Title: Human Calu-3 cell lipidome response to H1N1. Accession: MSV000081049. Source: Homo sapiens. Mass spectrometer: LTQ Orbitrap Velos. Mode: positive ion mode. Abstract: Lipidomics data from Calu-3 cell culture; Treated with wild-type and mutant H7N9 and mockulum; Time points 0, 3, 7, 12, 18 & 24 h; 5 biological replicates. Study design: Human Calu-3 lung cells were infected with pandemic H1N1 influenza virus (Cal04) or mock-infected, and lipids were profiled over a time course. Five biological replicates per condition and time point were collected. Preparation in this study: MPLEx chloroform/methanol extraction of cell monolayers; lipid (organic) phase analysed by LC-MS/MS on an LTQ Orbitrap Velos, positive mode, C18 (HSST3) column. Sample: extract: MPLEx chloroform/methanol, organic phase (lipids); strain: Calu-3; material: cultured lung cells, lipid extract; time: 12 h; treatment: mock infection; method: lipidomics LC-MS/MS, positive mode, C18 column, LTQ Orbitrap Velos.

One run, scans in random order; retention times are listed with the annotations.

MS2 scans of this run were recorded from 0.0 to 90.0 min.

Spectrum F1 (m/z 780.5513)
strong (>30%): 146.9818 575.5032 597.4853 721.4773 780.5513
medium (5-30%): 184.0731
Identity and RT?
Likely formula C42H80NO8P ([M+Na]+, ion C42H80NNaO8P+). Class: Glycerophospholipids. RT 51.87 min.
Peaks:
146.9818 = C2H5NaO4P+
721.4773 = C39H71NaO8P+ loss of C3H9N
780.5513 = precursor

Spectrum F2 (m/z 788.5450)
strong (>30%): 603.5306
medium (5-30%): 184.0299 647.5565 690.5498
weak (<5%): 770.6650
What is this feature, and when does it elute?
phosphatidylserine; PS 36:2; C42H78NO10P; [M+H]+. Only the total of carbons and double bonds is known. RT 48.15 min.

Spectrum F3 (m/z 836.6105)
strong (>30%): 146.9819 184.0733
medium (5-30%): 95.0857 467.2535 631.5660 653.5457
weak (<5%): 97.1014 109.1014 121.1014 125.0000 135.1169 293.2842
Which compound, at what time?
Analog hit: PC 34:1 | [M+Na]+ | delta +54.0470 | +C4H6. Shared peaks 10, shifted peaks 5. That gives C46H88NO8P ([M+Na]+). The formula is firmer than the structure. RT 58.26 min.
Peaks:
95.0857 = C7H11+
97.1014 = C7H13+
109.1014 = C8H13+
121.1014 = C9H13+
135.1169 = C10H15+
146.9819 = C2H5NaO4P+
293.2842 = C20H37O+
467.2535 = C23H41NaO6P+

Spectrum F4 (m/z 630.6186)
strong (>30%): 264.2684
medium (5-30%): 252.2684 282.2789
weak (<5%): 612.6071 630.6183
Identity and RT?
Fragments are those of a ceramide. Mass fits Cer 18:1;O2/24:1, C42H81NO3, as [M+H-H2O]+. RT 59.70 min.
Peaks:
252.2684 = C17H34N+
264.2684 = C18H34N+
282.2789 = C18H36NO+
630.6183 = precursor

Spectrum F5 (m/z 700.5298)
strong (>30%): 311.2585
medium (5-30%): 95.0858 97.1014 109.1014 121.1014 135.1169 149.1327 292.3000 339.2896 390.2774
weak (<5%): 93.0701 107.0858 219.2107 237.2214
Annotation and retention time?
[M+H]+ of PE O-34:3, C39H74NO7P. RT 53.49 min.
Peaks:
95.0858 = C7H11+
97.1014 = C7H13+
107.0858 = C8H11+
109.1014 = C8H13+
121.1014 = C9H13+
135.1169 = C10H15+
149.1327 = C11H17+
237.2214 = C16H29O+
292.3000 = C20H38N+
311.2585 = C19H35O3+
339.2896 = C21H39O3+
390.2774 = C20H41NO4P+

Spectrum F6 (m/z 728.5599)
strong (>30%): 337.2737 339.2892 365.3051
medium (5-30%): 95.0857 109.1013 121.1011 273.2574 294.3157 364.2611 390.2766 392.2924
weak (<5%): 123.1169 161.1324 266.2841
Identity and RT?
Likely formula C41H78NO7P ([M+H]+, ion C41H79NO7P+). Class: Glycerophospholipids. RT 57.63 min.
Peaks:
95.0857 = C7H11+
109.1013 = C8H13+
121.1011 = C9H13+
123.1169 = C9H15+
161.1324 = C12H17+
266.2841 = C18H36N+
273.2574 = C20H33+
294.3157 = C20H40N+
337.2737 = C21H37O3+
339.2892 = C21H39O3+
364.2611 = C18H39NO4P+
365.3051 = C23H41O3+
390.2766 = C20H41NO4P+
392.2924 = C20H43NO4P+

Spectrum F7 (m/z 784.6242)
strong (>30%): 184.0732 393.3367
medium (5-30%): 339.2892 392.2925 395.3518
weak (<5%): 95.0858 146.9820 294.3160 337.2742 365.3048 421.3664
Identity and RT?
Ion formula C45H87NO7P+; adduct and structure open. Class: Glycerophospholipids. RT 63.23 min.
Peaks:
184.0732 = C5H15NO4P+
337.2742 = C21H37O3+
339.2892 = C21H39O3+
392.2925 = C20H43NO4P+
393.3367 = C25H45O3+
395.3518 = C25H47O3+

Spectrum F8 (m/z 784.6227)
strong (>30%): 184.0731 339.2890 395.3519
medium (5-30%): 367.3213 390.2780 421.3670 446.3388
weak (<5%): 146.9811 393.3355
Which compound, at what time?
[M+H]+ of PE O-40:3, C45H86NO7P. RT 62.19 min.
Peaks:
184.0731 = C5H15NO4P+
339.2890 = C21H39O3+
367.3213 = C23H43O3+
395.3519 = C25H47O3+
421.3670 = C27H49O3+
446.3388 = C24H49NO4P+

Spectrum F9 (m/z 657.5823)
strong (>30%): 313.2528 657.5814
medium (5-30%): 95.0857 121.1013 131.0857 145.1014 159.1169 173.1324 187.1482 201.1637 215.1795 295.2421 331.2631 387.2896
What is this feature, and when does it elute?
Ion formula C43H77O4+; adduct and structure open. Class: Glycerolipids. RT 62.78 min.
Peaks:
95.0857 = C7H11+
121.1013 = C9H13+
131.0857 = C10H11+
145.1014 = C11H13+
159.1169 = C12H15+
173.1324 = C13H17+
187.1482 = C14H19+
201.1637 = C15H21+
215.1795 = C16H23+
295.2421 = C22H31+
313.2528 = C22H33O+
331.2631 = C22H35O2+
387.2896 = C25H39O3+
657.5814 = precursor

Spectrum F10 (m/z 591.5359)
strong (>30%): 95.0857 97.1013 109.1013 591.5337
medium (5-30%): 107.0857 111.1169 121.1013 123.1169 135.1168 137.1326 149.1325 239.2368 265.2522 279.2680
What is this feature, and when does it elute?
Likely formula C38H72O5 ([M+H-H2O]+, ion C38H71O4+). Class: Glycerolipids. RT 61.17 min.
Peaks:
95.0857 = C7H11+
97.1013 = C7H13+
107.0857 = C8H11+
109.1013 = C8H13+
111.1169 = C8H15+
121.1013 = C9H13+
123.1169 = C9H15+
135.1168 = C10H15+
137.1326 = C10H17+
149.1325 = C11H17+
239.2368 = C16H31O+
265.2522 = C18H33O+
279.2680 = C19H35O+
591.5337 = precursor

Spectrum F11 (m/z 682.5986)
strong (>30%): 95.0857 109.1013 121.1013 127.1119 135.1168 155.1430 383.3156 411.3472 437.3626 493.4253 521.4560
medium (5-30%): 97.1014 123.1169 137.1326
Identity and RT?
triacylglycerol; TG 38:1; C41H76O6; [M+NH4]+. Only the total of carbons and double bonds is known. RT 63.49 min.
Peaks:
95.0857 = C7H11+
97.1014 = C7H13+
109.1013 = C8H13+
121.1013 = C9H13+
123.1169 = C9H15+
127.1119 = C8H15O+
135.1168 = C10H15+
137.1326 = C10H17+
155.1430 = C10H19O+
383.3156 = C23H43O4+
411.3472 = C25H47O4+
437.3626 = C27H49O4+
493.4253 = C31H57O4+
521.4560 = C33H61O4+

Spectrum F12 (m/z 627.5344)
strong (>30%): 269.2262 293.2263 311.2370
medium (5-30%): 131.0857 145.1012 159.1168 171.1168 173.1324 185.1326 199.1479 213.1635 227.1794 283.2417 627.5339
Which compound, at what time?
Ion formula C41H71O4+; adduct and structure open. Class: Glycerolipids. RT 59.32 min.
Peaks:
131.0857 = C10H11+
145.1012 = C11H13+
159.1168 = C12H15+
171.1168 = C13H15+
173.1324 = C13H17+
185.1326 = C14H17+
199.1479 = C15H19+
213.1635 = C16H21+
227.1794 = C17H23+
269.2262 = C20H29+
283.2417 = C21H31+
293.2263 = C22H29+
311.2370 = C22H31O+
627.5339 = precursor

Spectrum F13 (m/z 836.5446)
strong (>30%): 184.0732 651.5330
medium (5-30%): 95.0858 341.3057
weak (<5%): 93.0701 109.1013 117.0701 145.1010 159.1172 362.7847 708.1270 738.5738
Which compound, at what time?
Likely formula C46H78NO10P ([M+H]+, ion C46H79NO10P+). Class: Glycerophospholipids. RT 47.07 min.
Peaks:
93.0701 = C7H9+
95.0858 = C7H11+
109.1013 = C8H13+
145.1010 = C11H13+
184.0732 = C5H15NO4P+
341.3057 = C21H41O3+

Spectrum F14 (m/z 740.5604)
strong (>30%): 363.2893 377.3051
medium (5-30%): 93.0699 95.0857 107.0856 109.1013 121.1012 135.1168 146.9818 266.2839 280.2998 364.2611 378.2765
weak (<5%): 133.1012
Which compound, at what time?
Ion formula C42H79NO7P+; adduct and structure open. Class: Glycerophospholipids. RT 56.82 min.
Peaks:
93.0699 = C7H9+
95.0857 = C7H11+
107.0856 = C8H11+
109.1013 = C8H13+
121.1012 = C9H13+
133.1012 = C10H13+
135.1168 = C10H15+
266.2839 = C18H36N+
280.2998 = C19H38N+
363.2893 = C23H39O3+
364.2611 = C18H39NO4P+
377.3051 = C24H41O3+
378.2765 = C19H41NO4P+

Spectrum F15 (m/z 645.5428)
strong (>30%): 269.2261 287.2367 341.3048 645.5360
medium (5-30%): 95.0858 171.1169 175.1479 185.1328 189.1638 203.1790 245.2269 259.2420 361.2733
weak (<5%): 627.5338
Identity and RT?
Likely formula C41H72O5 ([M+H]+, ion C41H73O5+). Class: Glycerolipids. RT 60.34 min.
Peaks:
95.0858 = C7H11+
171.1169 = C13H15+
175.1479 = C13H19+
185.1328 = C14H17+
189.1638 = C14H21+
203.1790 = C15H23+
245.2269 = C18H29+
259.2420 = C19H31+
269.2261 = C20H29+
287.2367 = C20H31O+
341.3048 = C21H41O3+
361.2733 = C23H37O3+
627.5338 = C41H71O4+ loss of H2O

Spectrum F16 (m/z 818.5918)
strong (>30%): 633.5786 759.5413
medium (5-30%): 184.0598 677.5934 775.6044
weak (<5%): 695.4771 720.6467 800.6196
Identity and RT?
Lipid: PS 38:1 (C44H84NO10P, [M+H]+). Only the total of carbons and double bonds is known. RT 58.41 min.
Peaks:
184.0598 = C8H10NO4+
759.5413 = C41H78NO9P+•

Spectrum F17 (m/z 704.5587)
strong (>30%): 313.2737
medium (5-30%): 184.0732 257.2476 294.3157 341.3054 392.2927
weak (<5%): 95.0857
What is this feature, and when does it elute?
C39H78NO7P, seen as [M+H]+: PE O-34:1. Only the total of carbons and double bonds is known. (ether phosphatidylethanolamine). RT 58.89 min.
Peaks:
95.0857 = C7H11+
184.0732 = C5H15NO4P+
257.2476 = C16H33O2+
294.3157 = C20H40N+
313.2737 = C19H37O3+
341.3054 = C21H41O3+
392.2927 = C20H43NO4P+

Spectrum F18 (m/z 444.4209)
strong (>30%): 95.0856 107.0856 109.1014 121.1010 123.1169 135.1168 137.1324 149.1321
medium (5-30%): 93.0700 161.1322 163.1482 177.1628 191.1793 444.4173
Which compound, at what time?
Likely formula C30H50O ([M+NH4]+, ion C30H54NO+). RT 52.91 min.
Peaks:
93.0700 = C7H9+
95.0856 = C7H11+
107.0856 = C8H11+
109.1014 = C8H13+
121.1010 = C9H13+
123.1169 = C9H15+
135.1168 = C10H15+
137.1324 = C10H17+
149.1321 = C11H17+
161.1322 = C12H17+
163.1482 = C12H19+
191.1793 = C14H23+
444.4173 = precursor

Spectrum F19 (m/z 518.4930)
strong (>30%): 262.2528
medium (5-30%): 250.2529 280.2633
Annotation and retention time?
Ion formula C34H64NO2+; adduct and structure open. Class: Sphingolipids. RT 50.97 min.
Peaks:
250.2529 = C17H32N+
262.2528 = C18H32N+
280.2633 = C18H34NO+

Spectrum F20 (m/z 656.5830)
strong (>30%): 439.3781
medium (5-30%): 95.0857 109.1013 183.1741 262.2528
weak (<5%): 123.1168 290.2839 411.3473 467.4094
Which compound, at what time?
Lipid: TG 36:0 (C39H74O6, [M+NH4]+). Sum composition; the individual chains are not resolved. RT 63.11 min.
Peaks:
95.0857 = C7H11+
109.1013 = C8H13+
183.1741 = C12H23O+
262.2528 = C18H32N+
411.3473 = C25H47O4+
439.3781 = C27H51O4+

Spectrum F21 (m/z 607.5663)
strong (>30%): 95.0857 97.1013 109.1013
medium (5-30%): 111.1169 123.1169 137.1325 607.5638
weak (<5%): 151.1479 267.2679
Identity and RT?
Ion formula C39H75O4+; adduct and structure open. Class: Glycerolipids. RT 64.10 min.
Peaks:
95.0857 = C7H11+
97.1013 = C7H13+
109.1013 = C8H13+
111.1169 = C8H15+
123.1169 = C9H15+
137.1325 = C10H17+
607.5638 = precursor

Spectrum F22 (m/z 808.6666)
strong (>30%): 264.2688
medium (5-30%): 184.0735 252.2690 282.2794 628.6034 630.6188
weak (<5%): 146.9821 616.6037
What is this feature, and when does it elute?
hexosylceramide; HexCer 18:1;O2/24:2; C48H89NO8; [M+H]+. Double-bond positions are not determined. RT 58.63 min.
Peaks:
252.2690 = C17H34N+
264.2688 = C18H34N+
282.2794 = C18H36NO+
628.6034 = C42H78NO2+
630.6188 = C42H80NO2+

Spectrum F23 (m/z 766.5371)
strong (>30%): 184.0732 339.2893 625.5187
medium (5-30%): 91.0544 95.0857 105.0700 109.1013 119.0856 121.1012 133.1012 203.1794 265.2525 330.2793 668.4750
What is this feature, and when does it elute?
Ion formula C43H77NO8P+; adduct and structure open. Class: Glycerophospholipids. RT 51.96 min.
Peaks:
91.0544 = C7H7+
95.0857 = C7H11+
105.0700 = C8H9+
109.1013 = C8H13+
119.0856 = C9H11+
121.1012 = C9H13+
133.1012 = C10H13+
184.0732 = C5H15NO4P+
203.1794 = C15H23+
265.2525 = C18H33O+
330.2793 = C22H36NO+
339.2893 = C21H39O3+
625.5187 = C41H69O4+
668.4750 = C38H69O7P+•

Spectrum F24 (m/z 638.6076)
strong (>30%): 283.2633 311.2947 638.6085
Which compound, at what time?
Ion formula C40H80NO4+; adduct and structure open. RT 59.49 min.
Peaks:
283.2633 = C18H35O2+
311.2947 = C20H39O2+
638.6085 = precursor

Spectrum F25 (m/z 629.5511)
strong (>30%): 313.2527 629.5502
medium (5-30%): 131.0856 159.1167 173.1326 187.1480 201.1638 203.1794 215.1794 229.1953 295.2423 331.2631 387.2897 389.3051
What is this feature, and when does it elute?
Ion formula C41H73O4+; adduct and structure open. Class: Glycerolipids. RT 60.25 min.
Peaks:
131.0856 = C10H11+
159.1167 = C12H15+
173.1326 = C13H17+
187.1480 = C14H19+
201.1638 = C15H21+
203.1794 = C15H23+
215.1794 = C16H23+
229.1953 = C17H25+
295.2423 = C22H31+
313.2527 = C22H33O+
331.2631 = C22H35O2+
387.2897 = C25H39O3+
389.3051 = C25H41O3+
629.5502 = precursor

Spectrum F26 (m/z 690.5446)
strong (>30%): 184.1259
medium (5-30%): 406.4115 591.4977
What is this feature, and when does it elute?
Ion formula C38H77NO7P+; adduct and structure open. RT 49.30 min.

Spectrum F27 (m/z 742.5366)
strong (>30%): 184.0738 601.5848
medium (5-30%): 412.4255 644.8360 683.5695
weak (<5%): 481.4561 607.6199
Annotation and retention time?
The ion is best explained as C41H77NO8P+. RT 52.33 min.
Peaks:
184.0738 = C5H15NO4P+

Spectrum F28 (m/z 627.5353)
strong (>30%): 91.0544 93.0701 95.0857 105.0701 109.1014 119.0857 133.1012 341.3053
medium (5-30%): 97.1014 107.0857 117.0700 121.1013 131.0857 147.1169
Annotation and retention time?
Likely formula C41H72O5 ([M+H-H2O]+, ion C41H71O4+). Class: Glycerolipids. RT 55.09 min.
Peaks:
91.0544 = C7H7+
93.0701 = C7H9+
95.0857 = C7H11+
97.1014 = C7H13+
105.0701 = C8H9+
107.0857 = C8H11+
109.1014 = C8H13+
117.0700 = C9H9+
119.0857 = C9H11+
121.1013 = C9H13+
131.0857 = C10H11+
133.1012 = C10H13+
147.1169 = C11H15+
341.3053 = C21H41O3+
